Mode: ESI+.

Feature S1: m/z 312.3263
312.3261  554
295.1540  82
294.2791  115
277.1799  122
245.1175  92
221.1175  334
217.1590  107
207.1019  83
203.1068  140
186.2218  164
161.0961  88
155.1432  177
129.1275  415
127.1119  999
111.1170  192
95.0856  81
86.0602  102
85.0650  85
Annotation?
Main product ions: 129.1275 C8H17O+, 127.1119 C8H15O+, 111.1170 C8H15+. Ion formula C20H42NO+; adduct and structure open. RT 9.4 min.

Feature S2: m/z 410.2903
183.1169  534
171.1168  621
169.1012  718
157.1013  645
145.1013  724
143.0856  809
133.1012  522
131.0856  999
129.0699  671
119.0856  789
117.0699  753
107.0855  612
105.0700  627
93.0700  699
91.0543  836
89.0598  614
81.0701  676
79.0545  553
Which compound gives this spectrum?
Fragment formulas: 145.1013 C11H13+, 143.0856 C11H11+, 131.0856 C10H11+, 119.0856 C9H11+, 117.0699 C9H9+, 91.0543 C7H7+. C23H40NO5+; most likely C23H36O5 as [M+NH4]+. No structure assigned. RT 9.4 min.

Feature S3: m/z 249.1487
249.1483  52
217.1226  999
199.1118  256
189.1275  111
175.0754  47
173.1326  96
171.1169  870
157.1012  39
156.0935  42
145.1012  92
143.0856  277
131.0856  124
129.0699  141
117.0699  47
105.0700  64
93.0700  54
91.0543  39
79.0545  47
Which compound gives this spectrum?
Ion formula C15H21O3+; adduct and structure open. RT 9.4 min.

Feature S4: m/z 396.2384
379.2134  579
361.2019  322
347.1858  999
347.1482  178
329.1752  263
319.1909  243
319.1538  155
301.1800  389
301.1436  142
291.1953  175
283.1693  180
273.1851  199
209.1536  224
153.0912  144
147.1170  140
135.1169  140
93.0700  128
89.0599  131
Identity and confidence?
Peaks explained: 361.2019 C21H29O5+, 347.1858 C20H27O5+, 329.1752 C20H25O4+, 319.1909 C19H27O4+, 301.1800 C19H25O3+, 209.1536 C13H21O2+. C21H34NO6+; most likely C21H30O6 as [M+NH4]+. No structure assigned. RT 9.3 min.

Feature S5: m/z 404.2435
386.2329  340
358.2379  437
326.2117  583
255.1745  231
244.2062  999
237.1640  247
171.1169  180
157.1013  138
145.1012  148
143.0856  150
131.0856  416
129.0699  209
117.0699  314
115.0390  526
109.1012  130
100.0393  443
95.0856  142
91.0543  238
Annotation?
Peaks explained: 326.2117 C21H28NO2+, 244.2062 C17H26N+. C23H34NO5+; most likely C23H33NO5 as [M+H]+. No structure assigned. RT 9.5 min.

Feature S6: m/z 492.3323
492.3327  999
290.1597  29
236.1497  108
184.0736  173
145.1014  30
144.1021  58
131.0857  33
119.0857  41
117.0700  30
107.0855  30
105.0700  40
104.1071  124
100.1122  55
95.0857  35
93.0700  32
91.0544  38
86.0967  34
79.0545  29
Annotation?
Main product ions: 236.1497 C10H22NO5+, 144.1021 C7H14NO2+, 100.1122 C6H14N+. Level 3: LDGTS 18:5 | C28H45NO6 | [M+H]+. The chain is known only by its carbons and double bonds. RT 9.4 min.

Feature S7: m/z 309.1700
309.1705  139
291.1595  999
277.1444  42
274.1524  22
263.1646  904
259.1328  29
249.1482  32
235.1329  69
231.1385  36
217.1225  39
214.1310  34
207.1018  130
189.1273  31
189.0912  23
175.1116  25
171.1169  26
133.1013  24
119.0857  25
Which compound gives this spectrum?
Peaks explained: 291.1595 C17H23O4+, 263.1646 C16H23O3+, 249.1482 C15H21O3+, 231.1385 C15H19O2+, 217.1225 C14H17O2+, 189.1273 C13H17O+. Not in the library, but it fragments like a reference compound (CC(C(=O)O)=C1CCC2(C)CCC(O)C(C)C2C1=O) offset by +42.0106 = +C2H2O. Formula C17H24O5, [M+H]+. Treat the relationship as a lead only. RT 9.2 min.

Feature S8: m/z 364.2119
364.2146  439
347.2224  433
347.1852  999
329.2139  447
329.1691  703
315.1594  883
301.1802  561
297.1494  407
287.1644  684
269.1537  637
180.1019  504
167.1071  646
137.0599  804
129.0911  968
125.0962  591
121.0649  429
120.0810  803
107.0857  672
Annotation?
Main product ions: 347.1852 C20H27O5+, 315.1594 C19H23O4+, 287.1644 C18H23O3+, 137.0599 C8H9O2+, 129.0911 C7H13O2+, 107.0857 C8H11+. Ion formula C20H30NO5+; adduct and structure open. RT 9.4 min.

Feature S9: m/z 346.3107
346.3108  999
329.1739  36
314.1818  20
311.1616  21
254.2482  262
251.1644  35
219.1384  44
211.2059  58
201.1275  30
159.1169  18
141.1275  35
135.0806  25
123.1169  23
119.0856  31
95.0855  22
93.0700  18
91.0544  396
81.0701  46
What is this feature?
Fragments: 254.2482 C16H32NO+, 211.2059 C14H27O+, 91.0544 C7H7+, 81.0701 C6H9+. Ion formula C23H40NO+; adduct and structure open. RT 9.3 min.

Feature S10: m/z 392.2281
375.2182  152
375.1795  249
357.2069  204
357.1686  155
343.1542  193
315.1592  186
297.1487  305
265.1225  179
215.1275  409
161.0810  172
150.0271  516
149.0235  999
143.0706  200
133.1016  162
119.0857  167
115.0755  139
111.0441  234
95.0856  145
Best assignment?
Peaks explained: 215.1275 C11H19O4+, 149.0235 C8H5O3+. C18H34NO8+; most likely C18H30O8 as [M+NH4]+. No structure assigned. RT 9.4 min.

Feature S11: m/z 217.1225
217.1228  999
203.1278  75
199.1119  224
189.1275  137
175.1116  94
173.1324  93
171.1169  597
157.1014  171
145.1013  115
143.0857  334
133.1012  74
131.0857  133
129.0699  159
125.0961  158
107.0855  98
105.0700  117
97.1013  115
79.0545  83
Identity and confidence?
Peaks explained: 199.1119 C14H15O+, 171.1169 C13H15+, 143.0857 C11H11+. Ion formula C14H17O2+; adduct and structure open. RT 9.4 min.

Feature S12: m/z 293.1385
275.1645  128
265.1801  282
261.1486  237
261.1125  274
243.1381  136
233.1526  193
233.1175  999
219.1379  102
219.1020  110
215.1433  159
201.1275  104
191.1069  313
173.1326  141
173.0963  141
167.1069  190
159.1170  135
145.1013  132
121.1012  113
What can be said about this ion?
Fragment formulas: 261.1125 C15H17O4+, 233.1175 C14H17O3+, 191.1069 C12H15O2+, 167.1069 C10H15O2+. Ion formula C16H21O5+; adduct and structure open. RT 9.5 min.

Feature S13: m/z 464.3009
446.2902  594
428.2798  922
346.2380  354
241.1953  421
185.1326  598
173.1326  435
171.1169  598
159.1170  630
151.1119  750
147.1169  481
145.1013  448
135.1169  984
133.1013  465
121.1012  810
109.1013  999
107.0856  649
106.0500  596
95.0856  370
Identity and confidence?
Fragments: 428.2798 C26H38NO4+, 135.1169 C10H15+, 109.1013 C8H13+. Ion formula C26H42NO6+; adduct and structure open. RT 9.4 min.

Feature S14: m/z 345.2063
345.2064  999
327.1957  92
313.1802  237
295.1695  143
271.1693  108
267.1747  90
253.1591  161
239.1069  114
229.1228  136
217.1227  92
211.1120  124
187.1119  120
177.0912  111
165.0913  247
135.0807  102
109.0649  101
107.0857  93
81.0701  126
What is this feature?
Main product ions: 313.1802 C20H25O3+, 253.1591 C18H21O+, 165.0913 C10H13O2+. Ion formula C21H29O4+; adduct and structure open. RT 9.3 min.

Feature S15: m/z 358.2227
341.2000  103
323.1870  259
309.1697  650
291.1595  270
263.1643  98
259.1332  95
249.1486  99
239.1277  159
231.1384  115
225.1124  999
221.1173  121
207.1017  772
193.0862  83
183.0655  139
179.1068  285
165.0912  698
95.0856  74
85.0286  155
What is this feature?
Main product ions: 309.1697 C17H25O5+, 225.1124 C12H17O4+, 179.1068 C11H15O2+, 165.0912 C10H13O2+. C18H32NO6+; most likely C18H28O6 as [M+NH4]+. No structure assigned. RT 9.3 min.

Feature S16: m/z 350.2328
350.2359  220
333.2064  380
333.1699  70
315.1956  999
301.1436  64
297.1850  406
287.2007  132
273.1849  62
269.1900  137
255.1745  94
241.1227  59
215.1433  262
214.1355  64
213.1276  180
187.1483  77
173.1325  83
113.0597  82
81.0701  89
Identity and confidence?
Assigned ions: 333.2064 C20H29O4+, 315.1956 C20H27O3+, 297.1850 C20H25O2+. C20H32NO4+; most likely C20H28O4 as [M+NH4]+. No structure assigned. RT 9.4 min.

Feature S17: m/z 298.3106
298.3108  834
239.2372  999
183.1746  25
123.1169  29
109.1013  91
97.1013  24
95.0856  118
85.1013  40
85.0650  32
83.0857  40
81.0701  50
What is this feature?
Fragment formulas: 239.2372 C16H31O+, 109.1013 C8H13+, 95.0856 C7H11+, 81.0701 C6H9+. Ion formula C19H40NO+; adduct and structure open. RT 9.4 min.
Candidates for C19H40NO [M]+, with the chance of each: 15% CCCCCCCCCCCCC(=O)CCC[N+](C)(C)C (in silico); 5% trimethyl(5-oxohexadecyl)azanium, CCCCCCCCCCCC(=O)CCCC[N+](C)(C)C; 80% none of these

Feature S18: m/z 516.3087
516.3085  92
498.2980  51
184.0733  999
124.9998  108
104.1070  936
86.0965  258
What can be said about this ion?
Peaks explained: 184.0733 C5H15NO4P+, 104.1070 C5H14NO+, 86.0965 C5H12N+. LPC 18:4, C26H46NO7P, [M+H]+; lysophosphatidylcholine by its class-specific fragments. RT 9.3 min.

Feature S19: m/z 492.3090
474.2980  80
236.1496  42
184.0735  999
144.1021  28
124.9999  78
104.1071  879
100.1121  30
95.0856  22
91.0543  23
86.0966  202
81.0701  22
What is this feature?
Assigned ions: 184.0735 C5H15NO4P+, 104.1071 C5H14NO+. LPC 16:2, C24H46NO7P, [M+H]+; lysophosphatidylcholine by its class-specific fragments. RT 9.3 min.

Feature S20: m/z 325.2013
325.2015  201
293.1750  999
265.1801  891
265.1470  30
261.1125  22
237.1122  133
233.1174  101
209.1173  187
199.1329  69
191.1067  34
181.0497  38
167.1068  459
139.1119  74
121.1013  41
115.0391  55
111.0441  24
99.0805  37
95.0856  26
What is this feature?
Fragments: 293.1750 C17H25O4+, 265.1801 C16H25O3+, 237.1122 C13H17O4+, 209.1173 C12H17O3+, 167.1068 C10H15O2+, 139.1119 C9H15O+. C18H29O5+; most likely C18H28O5 as [M+H]+. No structure assigned. RT 9.5 min.

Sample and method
Source given for the study: Ocean Environmental Samples
MS platform: Q Exactive
Method: Q Exactive LC-MS
Project: 220420 PlumesBlooms EnvMetabOrbi
